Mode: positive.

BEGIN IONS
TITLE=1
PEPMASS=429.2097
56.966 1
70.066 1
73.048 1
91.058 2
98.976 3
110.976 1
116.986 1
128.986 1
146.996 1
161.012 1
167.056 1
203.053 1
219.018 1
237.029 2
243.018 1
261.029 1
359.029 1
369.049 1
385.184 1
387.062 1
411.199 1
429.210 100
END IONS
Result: Unassigned. CE 27.5.

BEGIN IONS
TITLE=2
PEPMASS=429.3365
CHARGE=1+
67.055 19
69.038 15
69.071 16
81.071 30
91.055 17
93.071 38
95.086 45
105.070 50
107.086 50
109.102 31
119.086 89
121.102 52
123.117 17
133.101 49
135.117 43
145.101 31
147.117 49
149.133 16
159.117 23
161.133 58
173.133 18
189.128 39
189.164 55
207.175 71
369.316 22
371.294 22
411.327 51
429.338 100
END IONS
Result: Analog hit: Panaxatriol | CC1(C)CCCC(C)(C2CCC3(C)C2C(O)CC2C4(C)CCC(O)C(C)(C)C4C(O)CC23C)O1 | [M+H-H2O]+ | delta -30.0470 | -C2H6. (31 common, 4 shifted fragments) That gives C28H45O3+. Treat the relationship as a lead only. CE 27.5.

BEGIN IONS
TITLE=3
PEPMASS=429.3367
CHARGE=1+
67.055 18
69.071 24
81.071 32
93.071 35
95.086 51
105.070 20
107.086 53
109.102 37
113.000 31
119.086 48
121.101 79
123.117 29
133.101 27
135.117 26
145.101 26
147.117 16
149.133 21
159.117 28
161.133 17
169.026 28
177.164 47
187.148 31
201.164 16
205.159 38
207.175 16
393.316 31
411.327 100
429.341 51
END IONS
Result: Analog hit: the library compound | CC(=CCCC(C)C1CCC2(C)C3=CCC4C(C)(C)C(=O)CCC4(C)C3CCC12C)C(=O)O | [M+H]+ | delta -26.0157 | -C2H2. (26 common, 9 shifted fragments) Formula C28H44O3, [M+H]+. The link is tentative. CE 27.5.

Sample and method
Study organism: Platycodon grandiflorus
Instrument: Q Exactive
Dataset: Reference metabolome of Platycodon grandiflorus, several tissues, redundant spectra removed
